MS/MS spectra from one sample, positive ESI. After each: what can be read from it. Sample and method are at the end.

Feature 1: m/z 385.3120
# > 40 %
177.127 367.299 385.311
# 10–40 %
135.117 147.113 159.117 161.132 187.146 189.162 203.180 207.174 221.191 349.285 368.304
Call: Composition C26H41O2+; not identified further. Retention 550 s.
Peak formulas, by exact mass: 159.117: C12H15+; 177.127: C12H17O+; 207.174: C14H23O+; 221.191: C15H25O+; 367.299: C26H39O+ (loss of H2O); 385.311: precursor

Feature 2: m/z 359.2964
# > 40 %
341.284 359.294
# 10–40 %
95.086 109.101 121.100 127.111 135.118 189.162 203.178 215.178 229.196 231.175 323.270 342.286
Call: Composition C24H39O2+; not identified further. Retention 511 s.
Peak formulas, by exact mass: 95.086: C7H11+; 109.101: C8H13+; 127.111: C8H15O+; 215.178: C16H23+; 229.196: C17H25+; 231.175: C16H23O+; 341.284: C24H37O+ (loss of H2O); 359.294: precursor

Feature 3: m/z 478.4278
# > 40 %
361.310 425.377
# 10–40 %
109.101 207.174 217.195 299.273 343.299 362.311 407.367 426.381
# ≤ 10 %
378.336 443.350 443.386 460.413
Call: C30H56NO3+; most likely C30H52O3 as [M+NH4]+. No structure assigned. Retention 492 s.
Peak formulas, by exact mass: 109.101: C8H13+; 207.174: C14H23O+; 217.195: C16H25+; 361.310: C24H41O2+; 378.336: C24H44NO2+; 407.367: C30H47+ (loss of H9NO3); 425.377: C30H49O+ (loss of 2 H2O + NH3); 443.386: C30H51O2+ (loss of H2O + NH3); 460.413: C30H54NO2+ (loss of H2O)

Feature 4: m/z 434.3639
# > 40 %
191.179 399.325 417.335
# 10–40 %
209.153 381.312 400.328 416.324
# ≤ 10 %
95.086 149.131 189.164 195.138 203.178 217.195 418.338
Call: Composition C27H48NO3+; not identified further. Retention 496 s.
Peak formulas, by exact mass: 95.086: C7H11+; 195.138: C12H19O2+; 209.153: C13H21O2+; 217.195: C16H25+; 399.325: C27H43O2+ (loss of H2O + NH3); 417.335: C27H45O3+ (loss of NH3)

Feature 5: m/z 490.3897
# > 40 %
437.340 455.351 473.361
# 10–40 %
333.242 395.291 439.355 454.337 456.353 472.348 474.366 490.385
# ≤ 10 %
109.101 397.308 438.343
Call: C30H52NO4+; most likely C30H48O4 as [M+NH4]+. No structure assigned. Retention 494 s.
Peak formulas, by exact mass: 109.101: C8H13+; 333.242: C21H33O3+; 397.308: C27H41O2+ (loss of C3H11NO2); 437.340: C30H45O2+ (loss of 2 H2O + NH3); 455.351: C30H47O3+ (loss of H2O + NH3); 473.361: C30H49O4+ (loss of NH3); 490.385: precursor

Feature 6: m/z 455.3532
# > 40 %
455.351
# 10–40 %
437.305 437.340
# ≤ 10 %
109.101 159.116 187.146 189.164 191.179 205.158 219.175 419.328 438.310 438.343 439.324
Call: Composition C30H47O3+; not identified further. Retention 531 s.
Peak formulas, by exact mass: 109.101: C8H13+; 159.116: C12H15+; 205.158: C14H21O+; 219.175: C15H23O+; 437.340: C30H45O2+ (loss of H2O); 455.351: precursor
Chance of each structure for C30H46O3 [M+H]+: Abruslactone A, CC12CC(OC1=O)C1(C)CCC3(C)C(=CCC4C5(C)CCC(O)C(C)(C)C5CCC43C)C1C2, p=6%; CC1(C)CCC23CCC4(C)C(=CCC5C6(C)CCC(O)C(C)(C)C6CCC54C)C2C1OC3=O, p=5%; fatsicarpain D, CC1(C)CCC2(C(=O)O)CCC3(C)C(=CC=C4C5(C)CCC(O)C(C)(C)C5CCC43C)C2C1, p=3%; something else, p=86%

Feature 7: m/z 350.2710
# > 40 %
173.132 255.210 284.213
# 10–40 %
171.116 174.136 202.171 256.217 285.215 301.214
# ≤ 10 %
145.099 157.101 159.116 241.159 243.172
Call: Composition C21H36NO3+; not identified further. Retention 495 s.
Peak formulas, by exact mass: 157.101: C12H13+; 171.116: C13H15+; 173.132: C13H17+; 202.171: C15H22+•; 255.210: C19H27+ (loss of C2H9NO3); 284.213: C20H28O+•; 301.214: C20H29O2+ (loss of CH7NO)

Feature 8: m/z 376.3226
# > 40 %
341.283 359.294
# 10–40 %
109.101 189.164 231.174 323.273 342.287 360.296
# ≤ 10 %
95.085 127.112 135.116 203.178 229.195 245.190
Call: C24H42NO2+; most likely C24H38O2 as [M+NH4]+. No structure assigned. Retention 510 s.
Peak formulas, by exact mass: 95.085: C7H11+; 109.101: C8H13+; 127.112: C8H15O+; 229.195: C17H25+; 231.174: C16H23O+; 245.190: C17H25O+; 323.273: C24H35+ (loss of 2 H2O + NH3); 341.283: C24H37O+ (loss of H2O + NH3); 359.294: C24H39O2+ (loss of NH3)

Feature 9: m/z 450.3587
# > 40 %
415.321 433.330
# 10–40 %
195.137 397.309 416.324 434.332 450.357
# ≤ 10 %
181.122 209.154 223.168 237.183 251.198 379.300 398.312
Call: C27H48NO4+; most likely C27H44O4 as [M+NH4]+. No structure assigned. Retention 522 s.
Peak formulas, by exact mass: 181.122: C11H17O2+; 195.137: C12H19O2+; 209.154: C13H21O2+; 379.300: C27H39O+ (loss of H9NO3); 397.309: C27H41O2+ (loss of 2 H2O + NH3); 415.321: C27H43O3+ (loss of H2O + NH3); 433.330: C27H45O4+ (loss of NH3); 450.357: precursor

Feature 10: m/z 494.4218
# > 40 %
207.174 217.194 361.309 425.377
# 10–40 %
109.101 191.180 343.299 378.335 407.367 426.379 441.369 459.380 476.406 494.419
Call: C30H56NO4+; most likely C30H52O4 as [M+NH4]+. No structure assigned. Retention 554 s.
Peak formulas, by exact mass: 109.101: C8H13+; 207.174: C14H23O+; 217.194: C16H25+; 361.309: C24H41O2+; 378.335: C24H44NO2+; 494.419: precursor

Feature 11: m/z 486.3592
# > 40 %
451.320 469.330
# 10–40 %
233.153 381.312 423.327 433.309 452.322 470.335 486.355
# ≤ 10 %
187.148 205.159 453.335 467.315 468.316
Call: C30H48NO4+; most likely C30H44O4 as [M+NH4]+. No structure assigned. Class: Prenol lipids. Retention 544 s.
Peak formulas, by exact mass: 187.148: C14H19+; 205.159: C14H21O+; 233.153: C15H21O2+; 423.327: C29H43O2+ (loss of CH5NO2); 433.309: C30H41O2+ (loss of 2 H2O + NH3); 451.320: C30H43O3+ (loss of H2O + NH3); 469.330: C30H45O4+ (loss of NH3); 486.355: precursor

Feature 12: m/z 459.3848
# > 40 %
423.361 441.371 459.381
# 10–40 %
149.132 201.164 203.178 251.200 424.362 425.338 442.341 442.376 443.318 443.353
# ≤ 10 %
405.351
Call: Composition C30H51O3+; not identified further. Retention 529 s.
Peak formulas, by exact mass: 201.164: C15H21+; 251.200: C16H27O2+; 405.351: C30H45+ (loss of 3 H2O); 423.361: C30H47O+ (loss of 2 H2O); 441.371: C30H49O2+ (loss of H2O); 443.353: C29H47O3+ (loss of CH4); 459.381: precursor

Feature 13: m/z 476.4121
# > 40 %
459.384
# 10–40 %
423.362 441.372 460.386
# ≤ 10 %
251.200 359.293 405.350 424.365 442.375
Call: Composition C30H54NO3+; not identified further. Retention 528 s.
Peak formulas, by exact mass: 251.200: C16H27O2+; 359.293: C24H39O2+; 405.350: C30H45+ (loss of H9NO3); 423.362: C30H47O+ (loss of 2 H2O + NH3); 441.372: C30H49O2+ (loss of H2O + NH3); 459.384: C30H51O3+ (loss of NH3)

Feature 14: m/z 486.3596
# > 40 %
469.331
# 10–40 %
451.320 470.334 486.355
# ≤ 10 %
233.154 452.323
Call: Composition C30H48NO4+; not identified further. Retention 510 s.
Peak formulas, by exact mass: 233.154: C15H21O2+; 451.320: C30H43O3+ (loss of H2O + NH3); 469.331: C30H45O4+ (loss of NH3); 486.355: precursor

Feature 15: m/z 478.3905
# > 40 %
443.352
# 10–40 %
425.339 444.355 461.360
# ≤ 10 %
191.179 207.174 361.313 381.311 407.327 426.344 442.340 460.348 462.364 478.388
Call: C29H52NO4+; most likely C29H48O4 as [M+NH4]+. No structure assigned. Retention 489 s.
Peak formulas, by exact mass: 207.174: C14H23O+; 425.339: C29H45O2+ (loss of 2 H2O + NH3); 443.352: C29H47O3+ (loss of H2O + NH3); 461.360: C29H49O4+ (loss of NH3); 478.388: precursor

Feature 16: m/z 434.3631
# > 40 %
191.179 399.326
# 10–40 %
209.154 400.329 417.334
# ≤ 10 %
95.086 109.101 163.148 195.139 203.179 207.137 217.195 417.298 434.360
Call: C27H48NO3+; most likely C27H44O3 as [M+NH4]+. No structure assigned. Retention 522 s.
Peak formulas, by exact mass: 95.086: C7H11+; 109.101: C8H13+; 195.139: C12H19O2+; 207.137: C13H19O2+; 209.154: C13H21O2+; 217.195: C16H25+; 399.326: C27H43O2+ (loss of H2O + NH3); 417.334: C27H45O3+ (loss of NH3); 434.360: precursor

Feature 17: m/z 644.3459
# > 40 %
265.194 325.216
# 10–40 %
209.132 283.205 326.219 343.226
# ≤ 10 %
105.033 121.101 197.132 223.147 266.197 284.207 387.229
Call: C35H50NO10+; most likely C35H46O10 as [M+NH4]+. No structure assigned. Retention 504 s.
Peak formulas, by exact mass: 105.033: C7H5O+; 197.132: C15H17+; 209.132: C16H17+; 223.147: C17H19+; 265.194: C20H25+; 283.205: C20H27O+; 325.216: C22H29O2+; 343.226: C22H31O3+; 387.229: C27H31O2+

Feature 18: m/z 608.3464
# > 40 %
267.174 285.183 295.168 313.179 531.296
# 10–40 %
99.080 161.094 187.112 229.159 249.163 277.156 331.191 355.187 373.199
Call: C32H50NO10+; most likely C32H46O10 as [M+NH4]+. No structure assigned. Retention 527 s.
Peak formulas, by exact mass: 99.080: C6H11O+; 187.112: C13H15O+; 229.159: C16H21O+; 249.163: C19H21+; 267.174: C19H23O+; 295.168: C20H23O2+; 313.179: C20H25O3+; 331.191: C20H27O4+; 373.199: C22H29O5+; 531.296: C30H43O8+ (loss of C2H7NO2)

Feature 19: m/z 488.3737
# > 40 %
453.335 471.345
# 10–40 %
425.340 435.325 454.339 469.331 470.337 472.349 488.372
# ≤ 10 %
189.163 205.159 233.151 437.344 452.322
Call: C30H50NO4+; most likely C30H46O4 as [M+NH4]+. No structure assigned. Retention 531 s.
Peak formulas, by exact mass: 205.159: C14H21O+; 425.340: C29H45O2+ (loss of CH5NO2); 435.325: C30H43O2+ (loss of 2 H2O + NH3); 453.335: C30H45O3+ (loss of H2O + NH3); 470.337: C30H46O4+•; 471.345: C30H47O4+ (loss of NH3); 488.372: precursor

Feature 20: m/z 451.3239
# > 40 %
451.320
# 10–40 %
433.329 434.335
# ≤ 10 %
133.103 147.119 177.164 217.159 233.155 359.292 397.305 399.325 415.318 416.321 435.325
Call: Unknown. Retention 508 s.

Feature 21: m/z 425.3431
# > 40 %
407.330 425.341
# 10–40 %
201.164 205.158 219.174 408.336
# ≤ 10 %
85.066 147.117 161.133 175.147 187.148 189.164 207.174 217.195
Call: Composition C29H45O2+; not identified further. Retention 518 s.
Peak formulas, by exact mass: 147.117: C11H15+; 187.148: C14H19+; 201.164: C15H21+; 205.158: C14H21O+; 207.174: C14H23O+; 217.195: C16H25+; 219.174: C15H23O+; 407.330: C29H43O+ (loss of H2O); 425.341: precursor

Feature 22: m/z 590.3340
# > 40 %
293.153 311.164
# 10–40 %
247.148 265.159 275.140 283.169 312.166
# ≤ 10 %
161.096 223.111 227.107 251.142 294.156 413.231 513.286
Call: C32H48NO9+; most likely C32H44O9 as [M+NH4]+. No structure assigned. Retention 532 s.
Peak formulas, by exact mass: 161.096: C11H13O+; 223.111: C16H15O+; 227.107: C15H15O2+; 247.148: C19H19+; 251.142: C18H19O+; 265.159: C19H21O+; 283.169: C19H23O2+; 293.153: C20H21O2+; 311.164: C20H23O3+; 413.231: C25H33O5+; 513.286: C30H41O7+ (loss of C2H7NO2)

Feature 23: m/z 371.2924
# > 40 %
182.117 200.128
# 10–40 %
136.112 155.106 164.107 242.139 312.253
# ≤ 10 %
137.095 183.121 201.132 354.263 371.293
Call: Composition C20H39N2O4+; not identified further. Class: Fatty Acyls. Retention 525 s.
Peak formulas, by exact mass: 136.112: C9H14N+; 137.095: C9H13O+; 155.106: C9H15O2+; 164.107: C10H14NO+; 182.117: C10H16NO2+; 200.128: C10H18NO3+; 242.139: C12H20NO4+; 312.253: C18H34NO3+ (loss of C2H5NO); 354.263: C20H36NO4+ (loss of NH3); 371.293: precursor

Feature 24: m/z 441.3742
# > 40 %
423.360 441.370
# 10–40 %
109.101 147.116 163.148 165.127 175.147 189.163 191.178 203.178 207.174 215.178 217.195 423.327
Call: Composition C30H49O2+; not identified further. Retention 541 s.
Peak formulas, by exact mass: 109.101: C8H13+; 147.116: C11H15+; 165.127: C11H17O+; 207.174: C14H23O+; 215.178: C16H23+; 217.195: C16H25+; 423.360: C30H47O+ (loss of H2O); 441.370: precursor

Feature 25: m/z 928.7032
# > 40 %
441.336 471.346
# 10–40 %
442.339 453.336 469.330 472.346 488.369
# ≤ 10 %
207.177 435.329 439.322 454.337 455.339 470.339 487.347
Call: Not annotated. Retention 491 s.

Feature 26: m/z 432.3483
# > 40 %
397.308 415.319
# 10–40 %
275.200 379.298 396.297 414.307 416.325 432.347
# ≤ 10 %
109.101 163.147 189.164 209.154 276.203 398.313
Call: C27H46NO3+; most likely C27H42O3 as [M+NH4]+. No structure assigned. Retention 506 s.
Peak formulas, by exact mass: 109.101: C8H13+; 209.154: C13H21O2+; 275.200: C18H27O2+; 379.298: C27H39O+ (loss of 2 H2O + NH3); 397.308: C27H41O2+ (loss of H2O + NH3); 415.319: C27H43O3+ (loss of NH3); 432.347: precursor

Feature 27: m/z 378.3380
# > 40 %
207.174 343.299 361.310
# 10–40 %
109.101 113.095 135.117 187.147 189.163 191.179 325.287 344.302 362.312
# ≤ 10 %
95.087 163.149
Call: C24H44NO2+; most likely C24H40O2 as [M+NH4]+. No structure assigned. Retention 497 s.
Peak formulas, by exact mass: 109.101: C8H13+; 113.095: C7H13O+; 207.174: C14H23O+; 325.287: C24H37+ (loss of 2 H2O + NH3); 343.299: C24H39O+ (loss of H2O + NH3); 361.310: C24H41O2+ (loss of NH3)
Chance of each structure for C24H40O2 [M+NH4]+: Aglaiabbreviatin C, CC(=O)C1CCC2(C)C1CCC1C3(C)CCC(O)C(C)(C)C3CCC12C, p=14%; something else, p=86%

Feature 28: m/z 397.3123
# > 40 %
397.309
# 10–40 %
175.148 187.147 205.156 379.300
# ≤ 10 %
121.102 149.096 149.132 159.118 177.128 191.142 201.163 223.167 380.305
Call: Composition C27H41O2+; not identified further. Retention 534 s.
Peak formulas, by exact mass: 149.096: C10H13O+; 177.128: C12H17O+; 201.163: C15H21+; 379.300: C27H39O+ (loss of H2O); 397.309: precursor

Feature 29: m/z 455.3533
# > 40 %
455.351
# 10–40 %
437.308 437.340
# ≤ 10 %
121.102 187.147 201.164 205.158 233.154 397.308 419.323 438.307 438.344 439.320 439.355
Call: Composition C30H47O3+; not identified further. Retention 488 s.
Peak formulas, by exact mass: 187.147: C14H19+; 201.164: C15H21+; 205.158: C14H21O+; 233.154: C15H21O2+; 397.308: C27H41O2+ (loss of C3H6O); 437.340: C30H45O2+ (loss of H2O); 439.320: C29H43O3+ (loss of CH4); 455.351: precursor
Chance of each structure for C30H46O3 [M+H]+: CC1(C)CCC23CCC4(C)C(=CCC5C6(C)CCC(O)C(C)(C)C6CCC54C)C2C1OC3=O, p=5%; Abruslactone A, CC12CC(OC1=O)C1(C)CCC3(C)C(=CCC4C5(C)CCC(O)C(C)(C)C5CCC43C)C1C2, p=5%; Ganoderic Acid Y, CC(=CCCC(C)C1CCC2(C)C3=CCC4C(C)(CCC(O)C4(C)C)C3=CCC12C)C(=O)O, p=3%; something else, p=87%

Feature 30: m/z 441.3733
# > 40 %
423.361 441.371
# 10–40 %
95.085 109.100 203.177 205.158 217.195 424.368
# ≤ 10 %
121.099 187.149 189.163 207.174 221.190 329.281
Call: Composition C30H49O2+; not identified further. Class: Prenol lipids. Possibly formed in the source. Retention 519 s.
Peak formulas, by exact mass: 95.085: C7H11+; 187.149: C14H19+; 205.158: C14H21O+; 207.174: C14H23O+; 217.195: C16H25+; 221.190: C15H25O+; 423.361: C30H47O+ (loss of H2O); 441.371: precursor

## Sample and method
Source given for the study: eudicotyledons
Instrument: Maxis II q-TOF
Preparation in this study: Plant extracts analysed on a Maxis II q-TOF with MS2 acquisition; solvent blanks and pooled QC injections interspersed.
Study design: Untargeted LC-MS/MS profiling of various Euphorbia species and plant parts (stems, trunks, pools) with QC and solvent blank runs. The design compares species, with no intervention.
Project: Various plant parts
Tags: Euphorbia, LC-MS
